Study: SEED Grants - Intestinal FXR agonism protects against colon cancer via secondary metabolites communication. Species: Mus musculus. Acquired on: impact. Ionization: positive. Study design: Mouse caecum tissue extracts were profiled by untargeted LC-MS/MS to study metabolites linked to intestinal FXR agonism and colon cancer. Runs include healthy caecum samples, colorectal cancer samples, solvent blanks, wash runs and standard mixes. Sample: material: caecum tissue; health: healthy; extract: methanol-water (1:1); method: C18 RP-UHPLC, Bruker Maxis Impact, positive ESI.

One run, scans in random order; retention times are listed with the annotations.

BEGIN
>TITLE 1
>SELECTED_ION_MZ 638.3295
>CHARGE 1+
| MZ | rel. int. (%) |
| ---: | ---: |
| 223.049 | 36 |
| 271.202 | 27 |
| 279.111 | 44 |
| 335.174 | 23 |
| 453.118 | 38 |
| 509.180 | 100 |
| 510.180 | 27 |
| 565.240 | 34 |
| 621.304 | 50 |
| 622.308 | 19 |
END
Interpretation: The ion is C33H54NO7P2+. Observed at 9.1 min.
Fragment ions: 271.202: C19H27O+; 453.118: C21H27O7P2+; 509.180: C25H35O7P2+; 510.180: C24H34NO7P2+; 565.240: C29H43O7P2+; 621.304: C33H51O7P2+

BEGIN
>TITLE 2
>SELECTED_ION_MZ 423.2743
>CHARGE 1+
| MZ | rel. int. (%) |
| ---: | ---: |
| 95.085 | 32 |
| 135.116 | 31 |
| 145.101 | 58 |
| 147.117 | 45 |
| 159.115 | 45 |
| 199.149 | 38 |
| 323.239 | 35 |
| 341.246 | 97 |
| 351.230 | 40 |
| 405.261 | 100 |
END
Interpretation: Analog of 12-Ketolithocholic acid (CC(CCC(=O)O)C1CCC2C3CCC4CC(O)CCC4(C)C3CC(=O)C12C); mass difference +31.9898, +O2. Formula C24H38O6, [M+H]+. The scaffold is a hypothesis. Observed at 5.1 min.
Fragment ions: 95.085: C7H11+; 135.116: C10H15+; 145.101: C11H13+; 147.117: C11H15+; 159.115: C12H15+; 199.149: C15H19+; 341.246: C23H33O2+; 351.230: C24H31O2+; 405.261: C24H37O5+

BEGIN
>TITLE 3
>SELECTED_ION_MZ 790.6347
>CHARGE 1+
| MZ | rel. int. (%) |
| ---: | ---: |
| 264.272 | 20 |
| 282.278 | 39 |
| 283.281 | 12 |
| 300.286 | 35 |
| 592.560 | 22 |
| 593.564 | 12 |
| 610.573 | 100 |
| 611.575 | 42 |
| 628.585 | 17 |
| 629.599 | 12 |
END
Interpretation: C44H88NO10+; most likely C44H87NO10 as [M+H]+. No structure assigned. Observed at 10.3 min.
Fragment ions: 282.278: C18H36NO+; 300.286: C18H38NO2+; 592.560: C38H74NO3+; 593.564: C42H73O+; 610.573: C38H76NO4+; 628.585: C38H78NO5+; 629.599: C39H81O5+

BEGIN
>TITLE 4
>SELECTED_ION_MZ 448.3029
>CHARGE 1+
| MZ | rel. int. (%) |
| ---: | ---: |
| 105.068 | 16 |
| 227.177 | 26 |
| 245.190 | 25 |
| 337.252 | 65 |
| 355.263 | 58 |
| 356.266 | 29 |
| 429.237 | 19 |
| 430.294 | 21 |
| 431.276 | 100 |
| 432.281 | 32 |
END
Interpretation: The ion is C24H43NNaO5+. Another ion of the same compound would help confirm this. Observed at 5.2 min.
Fragment ions: 245.190: C17H25O+; 355.263: C24H35O2+; 430.294: C24H41NNaO4+; 431.276: C24H40NaO5+

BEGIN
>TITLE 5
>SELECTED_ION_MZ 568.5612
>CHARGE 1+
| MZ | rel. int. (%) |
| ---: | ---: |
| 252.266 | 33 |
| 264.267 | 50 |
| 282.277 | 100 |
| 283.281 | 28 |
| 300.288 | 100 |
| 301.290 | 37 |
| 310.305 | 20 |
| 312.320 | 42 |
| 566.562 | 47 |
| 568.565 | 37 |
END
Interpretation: The ion is C36H74NO3+. Observed at 10.1 min.
Fragment ions: 252.266: C17H34N+; 264.267: C18H34N+; 282.277: C18H36NO+; 300.288: C18H38NO2+

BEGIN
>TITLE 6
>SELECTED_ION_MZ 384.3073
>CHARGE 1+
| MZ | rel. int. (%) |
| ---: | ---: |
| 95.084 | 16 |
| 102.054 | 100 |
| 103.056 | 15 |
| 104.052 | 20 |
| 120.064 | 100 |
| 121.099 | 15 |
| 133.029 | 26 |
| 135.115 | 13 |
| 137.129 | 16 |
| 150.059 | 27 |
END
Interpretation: The ion is C22H42NO4+. Observed at 7.4 min.
Fragment ions: 95.084: C7H11+; 102.054: C4H8NO2+; 120.064: C4H10NO3+; 133.029: C8H5O2+; 135.115: C10H15+

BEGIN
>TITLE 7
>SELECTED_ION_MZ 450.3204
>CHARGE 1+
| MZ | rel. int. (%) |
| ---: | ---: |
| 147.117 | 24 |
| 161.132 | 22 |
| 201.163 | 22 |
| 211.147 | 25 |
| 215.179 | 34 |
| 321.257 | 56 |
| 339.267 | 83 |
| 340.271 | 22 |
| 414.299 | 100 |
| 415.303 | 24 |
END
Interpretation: [M+H]+ of C26H43NO5: Glycoursodeoxycholic acid, CC(CCC(=O)NCC(=O)O)C1CCC2C3C(O)CC4CC(O)CCC4(C)C3CCC12C, or an isomer much like it. Observed at 5.4 min.
Fragment ions: 147.117: C11H15+; 161.132: C12H17+; 201.163: C15H21+; 211.147: C16H19+; 215.179: C16H23+; 321.257: C24H33+; 339.267: C24H35O+; 414.299: C26H40NO3+
Possible structures for C26H43NO5 [M+H]+ (probability): glycodeoxycholic acid, CC(CCC(=O)NCC(=O)O)C1CCC2C3CCC4CC(O)CCC4(C)C3CC(O)C12C, p=0.30; Glycoursodeoxycholic acid, CC(CCC(=O)NCC(=O)O)C1CCC2C3C(O)CC4CC(O)CCC4(C)C3CCC12C, p=0.11; other, p=0.59

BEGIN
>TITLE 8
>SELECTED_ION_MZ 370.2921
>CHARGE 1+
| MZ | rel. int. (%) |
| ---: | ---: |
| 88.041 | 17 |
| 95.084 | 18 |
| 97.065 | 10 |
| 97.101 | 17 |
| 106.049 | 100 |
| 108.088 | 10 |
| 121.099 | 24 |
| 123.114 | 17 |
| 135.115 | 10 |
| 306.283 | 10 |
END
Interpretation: The ion is C21H40NO4+. Observed at 7.3 min.
Fragment ions: 95.084: C7H11+; 97.065: C6H9O+; 97.101: C7H13+; 106.049: C3H8NO3+; 135.115: C10H15+

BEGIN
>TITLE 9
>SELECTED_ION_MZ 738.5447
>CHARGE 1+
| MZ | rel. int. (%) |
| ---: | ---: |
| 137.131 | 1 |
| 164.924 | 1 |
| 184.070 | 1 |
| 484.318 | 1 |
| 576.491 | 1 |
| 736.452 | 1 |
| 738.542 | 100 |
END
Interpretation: ether phosphatidylcholine; PC O-34:5; C42H76NO7P; [M+H]+. Observed at 9.5 min.
Fragment ions: 137.131: C10H17+; 184.070: C5H15NO4P+; 484.318: C26H47NO5P+; 738.542: C42H77NO7P+ precursor

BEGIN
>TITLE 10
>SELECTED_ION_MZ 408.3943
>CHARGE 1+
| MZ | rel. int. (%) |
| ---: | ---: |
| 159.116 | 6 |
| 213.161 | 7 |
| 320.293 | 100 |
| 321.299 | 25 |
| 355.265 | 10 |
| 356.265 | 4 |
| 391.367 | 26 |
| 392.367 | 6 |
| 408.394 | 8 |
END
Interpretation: C25H50N3O+; most likely C25H49N3O as [M+H]+. No structure assigned. Observed at 5.5 min.
Fragment ions: 159.116: C12H15+; 213.161: C16H21+; 320.293: C21H38NO+; 391.367: C25H47N2O+; 408.394: C25H50N3O+ precursor

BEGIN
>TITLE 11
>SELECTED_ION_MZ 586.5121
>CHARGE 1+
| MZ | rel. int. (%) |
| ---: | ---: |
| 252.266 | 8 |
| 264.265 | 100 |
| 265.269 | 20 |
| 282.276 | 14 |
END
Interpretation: C38H68NO3+; most likely C38H67NO3 as [M+H]+. No structure assigned. Observed at 10.0 min.
Fragment ions: 252.266: C17H34N+; 264.265: C18H34N+; 282.276: C18H36NO+

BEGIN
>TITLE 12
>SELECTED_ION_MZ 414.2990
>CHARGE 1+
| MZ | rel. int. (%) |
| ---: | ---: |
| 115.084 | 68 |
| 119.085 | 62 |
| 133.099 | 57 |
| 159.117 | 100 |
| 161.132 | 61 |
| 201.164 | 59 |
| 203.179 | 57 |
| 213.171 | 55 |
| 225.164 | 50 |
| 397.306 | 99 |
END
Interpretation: The ion is C26H40NO3+. Observed at 5.4 min.
Fragment ions: 119.085: C9H11+; 133.099: C10H13+; 159.117: C12H15+; 161.132: C12H17+; 201.164: C15H21+; 203.179: C15H23+; 225.164: C17H21+

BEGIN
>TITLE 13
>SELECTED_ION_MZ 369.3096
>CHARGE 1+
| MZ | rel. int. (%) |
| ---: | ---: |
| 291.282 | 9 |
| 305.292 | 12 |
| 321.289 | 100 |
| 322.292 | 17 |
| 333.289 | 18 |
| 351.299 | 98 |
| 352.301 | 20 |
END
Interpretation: C21H41N2O3+; most likely C21H40N2O3 as [M+H]+. No structure assigned. Observed at 5.9 min.
Fragment ions: 305.292: C20H37N2+; 321.289: C20H37N2O+; 333.289: C21H37N2O+; 351.299: C21H39N2O2+

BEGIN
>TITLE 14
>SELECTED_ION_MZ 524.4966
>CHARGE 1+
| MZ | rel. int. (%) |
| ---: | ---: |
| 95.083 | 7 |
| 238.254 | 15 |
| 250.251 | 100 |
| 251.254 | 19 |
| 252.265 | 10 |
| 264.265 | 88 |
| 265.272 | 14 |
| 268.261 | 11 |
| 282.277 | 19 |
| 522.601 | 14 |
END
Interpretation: C33H66NO3+; most likely C33H65NO3 as [M+H]+. No structure assigned. Class: Sphingolipids. Observed at 10.2 min.
Fragment ions: 95.083: C7H11+; 238.254: C16H32N+; 250.251: C17H32N+; 252.265: C17H34N+; 264.265: C18H34N+; 268.261: C17H34NO+; 282.277: C18H36NO+

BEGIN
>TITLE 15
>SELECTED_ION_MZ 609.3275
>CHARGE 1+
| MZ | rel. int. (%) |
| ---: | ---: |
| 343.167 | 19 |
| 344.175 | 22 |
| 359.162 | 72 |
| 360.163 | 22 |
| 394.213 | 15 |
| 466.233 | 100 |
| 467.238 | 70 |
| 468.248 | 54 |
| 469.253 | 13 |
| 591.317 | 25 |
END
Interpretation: C33H45N4O7+; most likely C33H44N4O7 as [M+H]+. No structure assigned. Observed at 3.9 min.
Fragment ions: 343.167: C24H23O2+; 344.175: C22H22N3O+; 394.213: C23H28N3O3+; 467.238: C28H35O6+; 591.317: C33H43N4O6+

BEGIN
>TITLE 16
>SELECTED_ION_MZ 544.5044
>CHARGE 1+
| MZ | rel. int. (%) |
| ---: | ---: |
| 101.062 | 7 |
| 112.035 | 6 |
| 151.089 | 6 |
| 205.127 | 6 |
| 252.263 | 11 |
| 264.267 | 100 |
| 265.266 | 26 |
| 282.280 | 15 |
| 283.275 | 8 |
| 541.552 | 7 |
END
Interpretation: Head-group and chain ions give ceramide: Cer 18:1;O2/18:2, C36H67NO3, [M+H-H2O]+. Observed at 10.1 min.
Fragment ions: 264.267: C18H34N+; 282.280: C18H36NO+

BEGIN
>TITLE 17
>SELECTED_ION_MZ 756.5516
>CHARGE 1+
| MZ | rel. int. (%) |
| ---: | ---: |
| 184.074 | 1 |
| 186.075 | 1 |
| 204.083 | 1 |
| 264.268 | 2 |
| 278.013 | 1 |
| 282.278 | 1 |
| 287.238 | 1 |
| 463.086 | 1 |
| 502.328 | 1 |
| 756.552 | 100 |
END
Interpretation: phosphatidylcholine; PC 34:3; C42H78NO8P; [M+H]+. Observed at 9.2 min.
Fragment ions: 186.075: C8H12NO4+; 264.268: C18H34N+; 282.278: C18H36NO+; 287.238: C20H31O+; 502.328: C26H49NO6P+; 756.552: C42H79NO8P+ precursor

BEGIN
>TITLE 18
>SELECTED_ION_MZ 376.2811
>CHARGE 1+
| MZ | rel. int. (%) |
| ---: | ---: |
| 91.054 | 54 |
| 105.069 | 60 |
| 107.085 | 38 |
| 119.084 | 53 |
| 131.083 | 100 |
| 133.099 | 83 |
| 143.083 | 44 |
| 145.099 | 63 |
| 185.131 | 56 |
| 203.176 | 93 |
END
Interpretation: [M+H]+ of FA 20:4 amide of alanine, C23H37NO3. Observed at 7.3 min.
Fragment ions: 91.054: C7H7+; 105.069: C8H9+; 107.085: C8H11+; 119.084: C9H11+; 131.083: C10H11+; 133.099: C10H13+; 143.083: C11H11+; 185.131: C14H17+

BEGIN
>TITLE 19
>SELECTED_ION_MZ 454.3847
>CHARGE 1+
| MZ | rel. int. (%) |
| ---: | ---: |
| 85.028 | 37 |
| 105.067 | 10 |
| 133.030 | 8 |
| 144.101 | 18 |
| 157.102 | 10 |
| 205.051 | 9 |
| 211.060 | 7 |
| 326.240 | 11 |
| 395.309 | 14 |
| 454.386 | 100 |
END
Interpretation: Level 3: CAR 20:1 | C27H51NO4 | [M+H]+. Observed at 7.3 min.
Fragment ions: 85.028: C4H5O2+; 144.101: C7H14NO2+; 157.102: C12H13+; 454.386: C27H52NO4+ precursor

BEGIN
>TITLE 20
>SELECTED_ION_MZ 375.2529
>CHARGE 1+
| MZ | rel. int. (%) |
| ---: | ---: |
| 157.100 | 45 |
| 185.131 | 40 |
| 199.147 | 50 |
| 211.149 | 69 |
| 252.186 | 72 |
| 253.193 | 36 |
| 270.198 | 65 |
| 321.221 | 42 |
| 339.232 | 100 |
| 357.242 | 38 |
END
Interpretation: Best ion formula, uncertain: C23H35O4+. Observed at 4.1 min.
Fragment ions: 157.100: C12H13+; 185.131: C14H17+; 199.147: C15H19+; 211.149: C16H19+; 253.193: C19H25+; 321.221: C23H29O+; 339.232: C23H31O2+; 357.242: C23H33O3+

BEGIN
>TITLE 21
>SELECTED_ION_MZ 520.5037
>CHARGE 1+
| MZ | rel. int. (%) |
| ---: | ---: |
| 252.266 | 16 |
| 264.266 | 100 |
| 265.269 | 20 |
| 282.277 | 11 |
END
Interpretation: Lipid Cer 18:1;O2/16:0 (C34H67NO3, [M+H-H2O]+), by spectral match. Observed at 10.5 min.
Fragment ions: 252.266: C17H34N+; 264.266: C18H34N+; 282.277: C18H36NO+

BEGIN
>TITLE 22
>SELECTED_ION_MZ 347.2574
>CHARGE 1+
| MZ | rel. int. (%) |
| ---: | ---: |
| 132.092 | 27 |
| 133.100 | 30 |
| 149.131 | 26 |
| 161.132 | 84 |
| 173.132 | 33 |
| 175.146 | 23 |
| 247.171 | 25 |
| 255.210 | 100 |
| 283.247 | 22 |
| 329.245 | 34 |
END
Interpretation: The ion is C22H35O3+. Class: Steroids and steroid derivatives. Observed at 4.9 min.
Fragment ions: 133.100: C10H13+; 149.131: C11H17+; 161.132: C12H17+; 173.132: C13H17+; 175.146: C13H19+; 255.210: C19H27+; 329.245: C22H33O2+

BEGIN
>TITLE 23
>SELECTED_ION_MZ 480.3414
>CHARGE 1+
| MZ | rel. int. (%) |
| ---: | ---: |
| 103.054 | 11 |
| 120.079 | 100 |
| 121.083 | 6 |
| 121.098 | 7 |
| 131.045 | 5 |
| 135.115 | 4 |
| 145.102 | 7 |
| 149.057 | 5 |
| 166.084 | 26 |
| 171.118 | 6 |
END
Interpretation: C31H46NO3+; most likely C31H45NO3 as [M+H]+. No structure assigned. Class: Carboxylic acids and derivatives. Observed at 8.3 min.
Fragment ions: 103.054: C8H7+; 120.079: C8H10N+; 135.115: C10H15+; 145.102: C11H13+; 166.084: C9H12NO2+

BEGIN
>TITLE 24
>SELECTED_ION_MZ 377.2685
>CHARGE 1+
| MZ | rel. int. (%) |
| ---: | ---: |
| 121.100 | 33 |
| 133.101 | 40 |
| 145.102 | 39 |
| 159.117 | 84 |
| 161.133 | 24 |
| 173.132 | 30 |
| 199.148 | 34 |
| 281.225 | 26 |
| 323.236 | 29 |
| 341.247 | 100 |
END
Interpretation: The ion is C23H37O4+. Observed at 4.6 min.
Fragment ions: 121.100: C9H13+; 133.101: C10H13+; 145.102: C11H13+; 159.117: C12H15+; 161.133: C12H17+; 173.132: C13H17+; 199.148: C15H19+; 281.225: C21H29+; 323.236: C23H31O+; 341.247: C23H33O2+

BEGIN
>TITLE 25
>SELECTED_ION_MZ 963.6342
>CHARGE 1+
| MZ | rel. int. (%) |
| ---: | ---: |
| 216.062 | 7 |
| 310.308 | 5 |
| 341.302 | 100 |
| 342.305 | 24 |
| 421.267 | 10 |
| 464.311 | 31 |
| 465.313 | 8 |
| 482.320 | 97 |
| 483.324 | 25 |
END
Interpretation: The ion is C46H97N2O14P2+. Class: Glycerophospholipids. Observed at 7.0 min.
Fragment ions: 310.308: C20H40NO+; 341.302: C21H41O3+

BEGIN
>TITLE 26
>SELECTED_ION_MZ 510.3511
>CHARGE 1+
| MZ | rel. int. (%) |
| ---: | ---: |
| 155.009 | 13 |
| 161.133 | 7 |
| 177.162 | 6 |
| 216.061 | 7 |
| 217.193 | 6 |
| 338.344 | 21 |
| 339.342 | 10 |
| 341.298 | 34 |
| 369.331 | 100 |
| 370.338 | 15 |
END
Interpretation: Fragments are those of a lysophosphatidylethanolamine. Mass fits LPE 20:0, C25H52NO7P, as [M+H]+. Observed at 7.7 min.
Fragment ions: 155.009: C3H8O5P+; 161.133: C12H17+; 177.162: C13H21+; 216.061: C5H15NO6P+; 217.193: C16H25+; 369.331: C23H45O3+

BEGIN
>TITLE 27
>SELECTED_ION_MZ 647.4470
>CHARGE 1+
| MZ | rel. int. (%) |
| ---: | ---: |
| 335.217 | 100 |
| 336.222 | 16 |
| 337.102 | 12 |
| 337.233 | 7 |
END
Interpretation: The ion is C36H64NaO8+. Observed at 5.9 min.

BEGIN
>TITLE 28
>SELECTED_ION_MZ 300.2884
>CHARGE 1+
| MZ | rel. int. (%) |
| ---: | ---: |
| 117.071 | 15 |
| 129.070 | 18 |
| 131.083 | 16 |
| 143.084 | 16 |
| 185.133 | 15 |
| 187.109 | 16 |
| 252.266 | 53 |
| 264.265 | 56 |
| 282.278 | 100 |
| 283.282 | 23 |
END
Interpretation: The ion is C18H38NO2+. Observed at 6.0 min.
Fragment ions: 252.266: C17H34N+; 264.265: C18H34N+; 282.278: C18H36NO+

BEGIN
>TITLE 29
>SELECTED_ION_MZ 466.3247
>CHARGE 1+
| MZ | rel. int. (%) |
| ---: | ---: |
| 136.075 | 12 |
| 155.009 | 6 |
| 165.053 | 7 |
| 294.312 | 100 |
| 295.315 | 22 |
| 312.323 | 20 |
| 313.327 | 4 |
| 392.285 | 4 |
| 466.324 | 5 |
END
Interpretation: C23H48NO6P, seen as [M+H]+: LPE O-18:1. Observed at 7.2 min.
Fragment ions: 155.009: C3H8O5P+; 294.312: C20H40N+; 312.323: C20H42NO+; 466.324: C23H49NO6P+ precursor
